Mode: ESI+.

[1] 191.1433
91.0546 68 C7H7+
105.0704 83 C8H9+ (C5H10O lost)
115.0542 64
119.0857 198 C9H11+ (C4H8O lost)
129.0704 284 C10H9+ (C3H10O lost)
131.0854 271 C10H11+ (C3H8O lost)
144.0935 100 C11H12+•
149.0961 91 C10H13O+ (C3H6 lost)
159.1172 999 C12H15+ (CH4O lost)
191.1430 285 C13H19O+ precursor
ID: Ion formula C13H19O+; adduct and structure open. Class: Benzene and substituted derivatives. (p = 1.00). RT 1021 s.

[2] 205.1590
93.0701 853 C7H9+
119.0857 197 C9H11+ (C5H10O lost)
121.1015 648 C9H13+ (C5H8O lost)
131.0858 369 C10H11+ (C4H10O lost)
143.0861 185 C11H11+ (C3H10O lost)
149.1328 999 C11H17+ (C3H4O lost)
159.1174 495 C12H15+ (C2H6O lost)
175.1483 229 C13H19+ (CH2O lost)
187.1485 686 C14H19+ (H2O lost)
205.1592 819 C14H21O+ precursor
ID: Ion formula C14H21O+; adduct and structure open. (p = 1.00). RT 1029 s.

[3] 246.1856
93.0701 289 C7H9+
121.1014 180 C9H13+
131.0858 125 C10H11+
143.0857 29
149.1330 242 C11H17+ (C5H7NO lost)
158.1096 31
159.1170 132 C12H15+ (C4H9NO lost)
177.1644 82 C13H21+ (C3H3NO lost)
187.1486 156 C14H19+ (C2H5NO lost)
205.1591 999 C14H21O+ (C2H3N lost)
ID: Ion formula C16H24NO+; adduct and structure open. (p = 0.93). RT 1029 s.

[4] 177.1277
93.0702 373 C7H9+ (C5H8O lost)
105.0702 170 C8H9+ (C4H8O lost)
119.0859 227 C9H11+ (C3H6O lost)
121.1016 373 C9H13+ (C3H4O lost)
129.0701 277 C10H9+ (C2H8O lost)
131.0858 321 C10H11+ (C2H6O lost)
144.0937 299 C11H12+•
149.1327 300 C11H17+ (CO lost)
159.1171 999 C12H15+ (H2O lost)
177.1277 266 C12H17O+ precursor
ID: Ion formula C12H17O+; adduct and structure open. (p = 1.00). RT 1030 s.

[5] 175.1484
91.0542 89 C7H7+ (C6H12 lost)
95.0231 36
105.0703 98 C8H9+ (C5H10 lost)
117.0704 81 C9H9+ (C4H10 lost)
119.0856 780 C9H11+ (C4H8 lost)
131.0859 83 C10H11+ (C3H8 lost)
133.1016 67 C10H13+ (C3H6 lost)
145.1016 53 C11H13+ (C2H6 lost)
147.1170 410 C11H15+ (C2H4 lost)
175.1485 999 C13H19+ precursor
ID: Ion formula C13H19+; adduct and structure open. (p = 1.00). RT 1030 s.

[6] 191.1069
91.0545 244 C7H7+
105.0702 276 C8H9+ (C4H6O2 lost)
117.0703 266 C9H9+ (C3H6O2 lost)
119.0859 835 C9H11+ (C3H4O2 lost)
130.0781 168 C10H10+•
131.0857 80 C10H11+ (C2H4O2 lost)
145.1015 293 C11H13+ (CH2O2 lost)
147.1172 135 C11H15+ (CO2 lost)
173.0965 631 C12H13O+ (H2O lost)
191.1071 999 C12H15O2+ precursor
ID: Ion formula C12H15O2+; adduct and structure open. (p = 1.00). RT 1033 s.

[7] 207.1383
79.0544 264 C6H7+
107.0858 377 C8H11+
115.9645 432
116.9723 200
131.0860 399 C10H11+ (C3H8O2 lost)
149.1328 215 C11H17+ (C2H2O2 lost)
159.1169 332 C12H15+ (CH4O2 lost)
177.1277 622 C12H17O+ (CH2O lost)
189.1281 222 C13H17O+ (H2O lost)
207.1384 999 C13H19O2+ precursor
ID: Ion formula C13H19O2+; adduct and structure open. (p = 0.99). RT 1035 s.

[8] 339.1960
91.0540 181 C7H7+
105.0702 392 C8H9+
119.0859 404 C9H11+
128.0622 247 C10H8+•
131.0858 741 C10H11+
143.0860 898 C11H11+
161.0964 999 C11H13O+
191.1070 179 C12H15O2+
221.1328 184 C17H17+
339.1969 467 C22H27O3+ precursor
ID: Ion formula C22H27O3+; adduct and structure open. (p = 0.99). RT 1036 s.

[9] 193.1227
57.0704 315 C4H9+
75.0918 7
91.0544 7
109.0652 72 C7H9O+ (C5H8O lost)
137.0600 151 C8H9O2+ (C4H8 lost)
193.1228 999 C12H17O2+ precursor
ID: Likely formula C12H16O2 ([M+H]+, ion C12H17O2+). Class: Benzene and substituted derivatives. (p = 0.97). RT 1036 s.
Structure candidates for C12H16O2 [M+H]+, most likely first: 3-tert-butyl-4-methoxybenzaldehyde, COc1ccc(C=O)cc1C(C)(C)C, p=10%; 5-tert-butyl-2-methoxybenzaldehyde, COc1ccc(C(C)(C)C)cc1C=O, p=5%; other, p=85%

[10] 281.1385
57.0341 77 C3H5O+
69.0337 449 C4H5O+
81.0338 72 C5H5O+
83.0495 86 C5H7O+
91.0543 69 C7H7+
107.0858 423 C8H11+
119.0864 80 C9H11+
129.0550 73 C6H9O3+
135.0809 999 C9H11O+
147.0651 151 C6H11O4+
ID: Ion formula C15H21O5+; adduct and structure open. (p = 1.00). RT 1046 s.
Structure candidates for C15H22O6 [M+H-H2O]+, most likely first: Cc1ccc(C2OC(CO)C(O)C(C(O)CO)O2)cc1C, p=27%; Cc1ccc(C2OCC(O)C(C(O)C(O)CO)O2)cc1C, p=9%; Cc1ccc(C2OCC(O)C(C(O)C(O)CO)O2)c(C)c1, p=7%; other, p=57%

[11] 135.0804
79.0544 55 C6H7+ (C3H4O lost)
91.0544 228 C7H7+ (C2H4O lost)
105.0702 173 C8H9+ (CH2O lost)
107.0858 999 C8H11+ (CO lost)
109.0651 60 C7H9O+ (C2H2 lost)
119.0612 97
135.0808 144 C9H11O+ precursor
ID: Ion formula C9H11O+; adduct and structure open. Class: Benzene and substituted derivatives. (p = 1.00). RT 1046 s.

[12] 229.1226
141.0702 130 C11H9+ (C4H8O2 lost)
153.0702 519 C12H9+ (C3H8O2 lost)
154.0780 150 C12H10+•
165.0706 128 C13H9+ (C2H8O2 lost)
167.0861 196 C13H11+ (C2H6O2 lost)
168.0936 108 C13H12+•
169.1014 163 C13H13+ (C2H4O2 lost)
197.0956 196 C14H13O+ (CH4O lost)
199.1121 635 C14H15O+ (CH2O lost)
229.1228 999 C15H17O2+ precursor
ID: Ion formula C15H17O2+; adduct and structure open. (p = 1.00). RT 1050 s.

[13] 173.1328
91.0545 232 C7H7+ (C6H10 lost)
105.0703 185 C8H9+ (C5H8 lost)
119.0857 172 C9H11+ (C4H6 lost)
129.0701 255 C10H9+ (C3H8 lost)
131.0858 879 C10H11+ (C3H6 lost)
143.0858 300 C11H11+ (C2H6 lost)
144.0937 137 C11H12+•
145.1015 563 C11H13+ (C2H4 lost)
158.1094 210 C12H14+•
173.1328 999 C13H17+ precursor
ID: Ion formula C13H17+; adduct and structure open. (p = 1.00). RT 1051 s.

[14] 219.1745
91.0545 114 C7H7+
117.0703 105 C9H9+
130.0780 114 C10H10+•
131.0858 800 C10H11+ (C5H12O lost)
143.0857 319
159.1174 999 C12H15+ (C3H8O lost)
173.1330 112 C13H17+ (C2H6O lost)
187.1483 834 C14H19+ (CH4O lost)
201.1275 707
219.1739 103 C15H23O+ precursor
ID: Ion formula C15H23O+; adduct and structure open. (p = 1.00). RT 1055 s.

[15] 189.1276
105.0702 425 C8H9+ (C5H8O lost)
119.0858 352 C9H11+ (C4H6O lost)
130.0779 162 C10H10+•
131.0860 188 C10H11+ (C3H6O lost)
133.1014 346 C10H13+ (C3H4O lost)
143.0859 156 C11H11+ (C2H6O lost)
145.1014 999 C11H13+ (C2H4O lost)
147.1171 542 C11H15+ (C2H2O lost)
171.1172 217 C13H15+ (H2O lost)
189.1276 919 C13H17O+ precursor
ID: Ion formula C13H17O+; adduct and structure open. (p = 1.00). RT 1064 s.

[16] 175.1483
57.0703 99 C4H9+
91.0544 103 C7H7+ (C6H12 lost)
105.0702 132 C8H9+ (C5H10 lost)
107.0857 64 C8H11+ (C5H8 lost)
119.0858 581 C9H11+ (C4H8 lost)
131.0856 100 C10H11+ (C3H8 lost)
133.1013 293 C10H13+ (C3H6 lost)
145.1016 68 C11H13+ (C2H6 lost)
147.1170 447 C11H15+ (C2H4 lost)
175.1484 999 C13H19+ precursor
ID: Ion formula C13H19+; adduct and structure open. (p = 1.00). RT 1069 s.
Structure candidates for C13H20O [M+H-H2O]+, most likely first: 2,5,5-trimethyl-1,3,6,7-tetrahydronaphthalen-2-ol, CC1(O)CC=C2C(=CCCC2(C)C)C1, p=12%; CC1=CC2=CC(O)CC(C)(C)C2CC1 (in silico), p=3%; other, p=85%

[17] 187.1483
88.0215 116
105.0698 143 C8H9+ (C6H10 lost)
119.0854 125 C9H11+ (C5H8 lost)
131.0857 463 C10H11+ (C4H8 lost)
143.0857 224 C11H11+ (C3H8 lost)
145.1014 531 C11H13+ (C3H6 lost)
157.1018 160 C12H13+ (C2H6 lost)
158.1097 112 C12H14+•
159.1173 347 C12H15+ (C2H4 lost)
187.1484 999 C14H19+ precursor
ID: Ion formula C14H19+; adduct and structure open. (p = 0.99). RT 1073 s.

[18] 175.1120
91.0543 135 C7H7+ (C5H8O lost)
105.0702 154 C8H9+ (C4H6O lost)
107.0856 26
117.0700 111 C9H9+ (C3H6O lost)
119.0859 999 C9H11+ (C3H4O lost)
131.0856 149 C10H11+ (C2H4O lost)
133.1014 438 C10H13+ (C2H2O lost)
145.1011 29
147.1170 654 C11H15+ (CO lost)
175.1130 166 C12H15O+ precursor
ID: Ion formula C12H15O+; adduct and structure open. (p = 1.00). RT 1075 s.

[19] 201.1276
129.0697 133 C10H9+ (C4H8O lost)
131.0858 397 C10H11+ (C4H6O lost)
141.0702 109 C11H9+ (C3H8O lost)
143.0856 148 C11H11+ (C3H6O lost)
145.1015 247 C11H13+ (C3H4O lost)
153.0703 121 C12H9+ (C2H8O lost)
155.0858 306 C12H11+ (C2H6O lost)
168.0930 352 C13H12+•
183.1174 241 C14H15+ (H2O lost)
201.1275 999 C14H17O+ precursor
ID: Ion formula C14H17O+; adduct and structure open. (p = 0.98). RT 1076 s.

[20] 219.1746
105.0701 197 C8H9+
117.0703 146 C9H9+
131.0861 353 C10H11+ (C5H12O lost)
133.1014 406 C10H13+ (C5H10O lost)
143.0858 144
145.1013 369 C11H13+ (C4H10O lost)
159.1170 186 C12H15+ (C3H8O lost)
177.1277 294 C12H17O+ (C3H6 lost)
187.1485 999 C14H19+ (CH4O lost)
189.1640 385 C14H21+ (CH2O lost)
ID: Ion formula C15H23O+; adduct and structure open. (p = 1.00). RT 1077 s.

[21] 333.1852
160.8874 35
231.1180 50 C18H15+
232.1245 49 C18H16+•
244.1261 37 C19H16+•
245.1323 68 C19H17+ (C4H8O2 lost)
275.1435 141 C20H19O+ (C3H6O lost)
289.1597 122 C21H21O+ (C2H4O lost)
291.1438 35
315.1740 56
333.1844 999 C23H25O2+ precursor
ID: Ion formula C23H25O2+; adduct and structure open. (p = 0.91). RT 1078 s.
Structure candidates for C23H24O2 [M+H]+, most likely first: CC12COCC(C)(C(c3ccccc3)=C1c1ccccc1)C(C=O)C2, p=13%; CC12C=CC(=O)C=C1C1CC1C1=C2CCC23C(=O)CCC2(C)CC=C13, p=9%; other, p=78%

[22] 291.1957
57.0703 33 C4H9+
203.1068 28 C13H15O2+ (C5H12O lost)
219.1381 14
233.1539 259 C15H21O2+ (C3H6O lost)
249.1854 668 C16H25O2+ (C2H2O lost)
291.1960 999 C18H27O3+ precursor
ID: Ion formula C18H27O3+; adduct and structure open. (p = 1.00). RT 1085 s.

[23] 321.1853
91.0545 382 C7H7+
105.0702 734 C8H9+
119.0859 938 C9H11+
131.0856 299 C10H11+
161.0966 764 C11H13O+
173.0966 304 C12H13O+
233.1339 271 C18H17+ (C4H8O2 lost)
263.1430 282 C19H19O+ (C3H6O lost)
277.1586 544 C20H21O+ (C2H4O lost)
321.1846 999 C22H25O2+ precursor
ID: Ion formula C22H25O2+; adduct and structure open. (p = 0.98). RT 1086 s.

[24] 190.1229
117.0703 37
119.0732 187 C8H9N+•
120.0810 252 C8H10N+ (C4H6O lost)
132.0811 28
143.0731 229 C10H9N+•
144.0809 112 C10H10N+ (C2H6O lost)
148.1123 999 C10H14N+ (C2H2O lost)
157.0890 46
172.1123 337 C12H14N+ (H2O lost)
190.1229 612 C12H16NO+ precursor
ID: Likely formula C12H15NO ([M+H]+, ion C12H16NO+). (p = 0.91). RT 1089 s.

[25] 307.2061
91.0544 108 C7H7+
105.0702 222 C8H9+
119.0859 142 C9H11+
131.0859 107 C10H11+
144.0936 45 C11H12+•
159.1166 142 C12H15+
219.1171 119 C17H15+ (C5H12O lost)
249.1642 89 C19H21+ (C3H6O lost)
263.1786 88
307.2060 999 C22H27O+ precursor
ID: Ion formula C22H27O+; adduct and structure open. (p = 0.96). RT 1091 s.

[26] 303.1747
215.0862 38 C17H11+ (C5H12O lost)
229.1015 144 C18H13+ (C4H10O lost)
230.1095 108 C18H14+•
243.1179 53 C19H15+ (C3H8O lost)
244.1251 154 C19H16+•
245.1325 96 C19H17+ (C3H6O lost)
258.1420 32
259.1484 132 C20H19+ (C2H4O lost)
285.1653 42 C22H21+ (H2O lost)
303.1749 999 C22H23O+ precursor
ID: Ion formula C22H23O+; adduct and structure open. (p = 0.98). RT 1092 s.

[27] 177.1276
91.0544 48 C7H7+ (C5H10O lost)
105.0702 114 C8H9+ (C4H8O lost)
107.0858 40
119.0859 89 C9H11+ (C3H6O lost)
121.1016 58 C9H13+ (C3H4O lost)
133.1014 387 C10H13+ (C2H4O lost)
134.1093 177 C10H14+•
149.1329 999 C11H17+ (CO lost)
159.1171 33
177.1278 283 C12H17O+ precursor
ID: Ion formula C12H17O+; adduct and structure open. Class: Benzene and substituted derivatives. (p = 1.00). RT 1093 s.

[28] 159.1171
91.0544 222 C7H7+ (C5H8 lost)
105.0699 126 C8H9+ (C4H6 lost)
117.0707 73 C9H9+ (C3H6 lost)
119.0858 413 C9H11+ (C3H4 lost)
129.0702 561 C10H9+ (C2H6 lost)
130.0781 63
131.0861 519 C10H11+ (C2H4 lost)
142.0777 100
144.0937 765 C11H12+•
159.1174 999 C12H15+ precursor
ID: Ion formula C12H15+; adduct and structure open. (p = 1.00). RT 1097 s.

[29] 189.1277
91.0546 121 C7H7+ (C6H10O lost)
105.0702 622 C8H9+ (C5H8O lost)
119.0858 509 C9H11+ (C4H6O lost)
133.1015 881 C10H13+ (C3H4O lost)
143.0865 102 C11H11+ (C2H6O lost)
145.1016 93 C11H13+ (C2H4O lost)
147.0812 157 C10H11O+ (C3H6 lost)
147.1170 999 C11H15+ (C2H2O lost)
161.1327 163 C12H17+ (CO lost)
189.1277 587 C13H17O+ precursor
ID: Ion formula C13H17O+; adduct and structure open. (p = 1.00). RT 1098 s.

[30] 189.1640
57.0703 83 C4H9+
91.0544 112 C7H7+ (C7H14 lost)
105.0701 282 C8H9+ (C6H12 lost)
117.0703 73 C9H9+ (C5H12 lost)
119.0858 374 C9H11+ (C5H10 lost)
131.0859 109 C10H11+ (C4H10 lost)
133.1015 619 C10H13+ (C4H8 lost)
147.1171 601 C11H15+ (C3H6 lost)
161.1329 105 C12H17+ (C2H4 lost)
189.1641 999 C14H21+ precursor
ID: Ion formula C14H21+; adduct and structure open. (p = 1.00). RT 1098 s.

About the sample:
Species: Camellia sinensis
Mass spectrometer: Thermo Q-Exactive Focus
Material: dark tea leaves
Project: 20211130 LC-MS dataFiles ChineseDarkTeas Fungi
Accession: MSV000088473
